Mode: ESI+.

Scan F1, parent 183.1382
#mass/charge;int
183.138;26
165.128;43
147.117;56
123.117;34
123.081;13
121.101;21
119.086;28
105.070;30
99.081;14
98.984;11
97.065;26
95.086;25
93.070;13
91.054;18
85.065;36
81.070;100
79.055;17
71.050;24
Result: Ion formula C11H19O2+; adduct and structure open. Retention 8.9 min.
Candidates, with the chance of each: 11% 6-(3-hexenyl)tetrahydro-2H-pyran-2-one, CCC=CCCC1CCCC(=O)O1 as [M+H]+; 8% CC(O)CCCCCC1CCC(=O)O1 as [M+H-H2O]+ (in silico); 3% 4-Hydroxy-4-methyl-7-decenoic acid gamma-lactone, CCC=CCCC1(C)CCC(=O)O1 as [M+H]+; 78% something else
Fragment ions: 71.050 C4H7O+; 79.055 C6H7+; 81.070 C6H9+; 85.065 C5H9O+; 91.054 C7H7+; 93.070 C7H9+; 95.086 C7H11+; 97.065 C6H9O+; 99.081 C6H11O+; 105.070 C8H9+; 119.086 C9H11+; 121.101 C9H13+; 123.081 C8H11O+; 123.117 C9H15+; 147.117 C11H15+; 165.128 C11H17O+; 183.138 C11H19O2+ (precursor)

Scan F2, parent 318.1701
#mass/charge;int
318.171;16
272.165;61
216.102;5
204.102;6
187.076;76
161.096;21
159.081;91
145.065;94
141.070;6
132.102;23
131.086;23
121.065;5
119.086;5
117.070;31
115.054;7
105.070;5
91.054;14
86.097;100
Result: Ion formula C18H24NO4+; adduct and structure open. Retention 8.9 min.
Fragment ions: 86.097 C5H12N+; 91.054 C7H7+; 105.070 C8H9+; 115.054 C9H7+; 117.070 C9H9+; 119.086 C9H11+; 121.065 C8H9O+; 131.086 C10H11+; 132.102 C6H14NO2+; 141.070 C11H9+; 145.065 C10H9O+; 159.081 C11H11O+; 161.096 C11H13O+; 187.076 C12H11O2+; 204.102 C12H14NO2+; 216.102 C13H14NO2+; 272.165 C17H22NO2+; 318.171 C18H24NO4+ (precursor)

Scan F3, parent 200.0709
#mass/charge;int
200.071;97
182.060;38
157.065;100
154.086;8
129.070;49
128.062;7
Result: Ion formula C12H10NO2+; adduct and structure open. Retention 8.9 min.
Fragment ions: 129.070 C10H9+; 157.065 C11H9O+; 182.060 C12H8NO+; 200.071 C12H10NO2+ (precursor)

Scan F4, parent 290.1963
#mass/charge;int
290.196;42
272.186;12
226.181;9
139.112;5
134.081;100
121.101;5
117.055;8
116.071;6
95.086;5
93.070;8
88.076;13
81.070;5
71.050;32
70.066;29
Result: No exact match. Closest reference: 3-hydroxynonanoyl proline, CCCCCCC(O)CC(=O)N1CCCC1C(=O)O ([M+H]+ 272.1856), shifted by +18.0106 (+H2O). (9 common, 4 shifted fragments) Ion formula C14H28NO5+. Treat the relationship as a lead only. Retention 8.9 min.
Fragment ions: 70.066 C4H8N+; 81.070 C6H9+; 88.076 C4H10NO+; 93.070 C7H9+; 95.086 C7H11+; 116.071 C5H10NO2+; 121.101 C9H13+; 134.081 C5H12NO3+; 139.112 C9H15O+; 226.181 C13H24NO2+; 272.186 C14H26NO4+; 290.196 C14H28NO5+ (precursor)

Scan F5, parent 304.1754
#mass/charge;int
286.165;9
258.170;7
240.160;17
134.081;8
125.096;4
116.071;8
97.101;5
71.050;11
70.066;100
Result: Ion C14H26NO6+, likely [M+H]+ of C14H25NO6; structure open. Likely class: Fatty Acyls. Retention 8.9 min.
Candidates for C14H25NO6 [M+H]+, with the chance of each: 11% O=C(O)CCCCCCCC(=O)NC(CCCO)C(=O)O (in silico); 89% something else
Fragment ions: 70.066 C4H8N+; 71.050 C4H7O+; 97.101 C7H13+; 116.071 C5H10NO2+; 125.096 C8H13O+; 134.081 C5H12NO3+; 240.160 C13H22NO3+; 258.170 C13H24NO4+; 286.165 C14H24NO5+

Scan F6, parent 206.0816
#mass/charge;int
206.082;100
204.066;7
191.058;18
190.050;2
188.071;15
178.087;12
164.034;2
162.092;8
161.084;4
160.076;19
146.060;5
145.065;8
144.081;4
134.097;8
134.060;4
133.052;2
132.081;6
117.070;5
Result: Ion formula C11H12NO3+; adduct and structure open. Retention 8.9 min.
Fragment ions: 117.070 C9H9+; 132.081 C9H10N+; 133.052 C8H7NO+•; 134.060 C8H8NO+; 134.097 C9H12N+; 144.081 C10H10N+; 145.065 C10H9O+; 146.060 C9H8NO+; 160.076 C10H10NO+; 161.084 C10H11NO+•; 162.092 C10H12NO+; 164.034 C8H6NO3+; 178.087 C10H12NO2+; 188.071 C11H10NO2+; 190.050 C10H8NO3+; 191.058 C10H9NO3+•; 206.082 C11H12NO3+ (precursor)

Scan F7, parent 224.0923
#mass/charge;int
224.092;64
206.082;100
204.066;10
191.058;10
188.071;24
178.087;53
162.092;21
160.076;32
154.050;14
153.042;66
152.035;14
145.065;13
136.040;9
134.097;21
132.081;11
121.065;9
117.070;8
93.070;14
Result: Ion formula C11H14NO4+; adduct and structure open. Retention 8.9 min.
Fragment ions: 93.070 C7H9+; 117.070 C9H9+; 121.065 C8H9O+; 132.081 C9H10N+; 134.097 C9H12N+; 136.040 C7H6NO2+; 145.065 C10H9O+; 152.035 C7H6NO3+; 153.042 C7H7NO3+•; 154.050 C7H8NO3+; 160.076 C10H10NO+; 162.092 C10H12NO+; 178.087 C10H12NO2+; 188.071 C11H10NO2+; 206.082 C11H12NO3+; 224.092 C11H14NO4+ (precursor)

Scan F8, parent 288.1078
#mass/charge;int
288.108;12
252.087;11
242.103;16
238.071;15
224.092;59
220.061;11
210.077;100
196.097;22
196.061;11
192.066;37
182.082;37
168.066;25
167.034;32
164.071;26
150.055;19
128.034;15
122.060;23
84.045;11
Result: Ion C12H18NO7+, likely [M+H]+ of C12H17NO7; structure open. Likely class: Carboxylic acids and derivatives. Retention 8.9 min.
Fragment ions: 84.045 C4H6NO+; 122.060 C7H8NO+; 128.034 C5H6NO3+; 150.055 C8H8NO2+; 164.071 C9H10NO2+; 167.034 C8H7O4+; 168.066 C8H10NO3+; 182.082 C9H12NO3+; 192.066 C10H10NO3+; 196.061 C9H10NO4+; 196.097 C10H14NO3+; 210.077 C10H12NO4+; 220.061 C11H10NO4+; 224.092 C11H14NO4+; 238.071 C11H12NO5+; 242.103 C11H16NO5+; 252.087 C12H14NO5+; 288.108 C12H18NO7+ (precursor)

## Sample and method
Source: Solanum lycopersicum
Mass spectrometer: Q Exactive
Study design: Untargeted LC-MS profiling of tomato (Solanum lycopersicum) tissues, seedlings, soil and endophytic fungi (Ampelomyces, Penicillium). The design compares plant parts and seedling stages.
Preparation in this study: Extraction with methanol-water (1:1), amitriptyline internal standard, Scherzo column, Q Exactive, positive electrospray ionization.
Extract: methanol-water (1:1)
Material: Endocarp
Method: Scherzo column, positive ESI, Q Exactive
Study: Tomato Endophyte Positive Mode
Keywords: Tomato, Endophyte
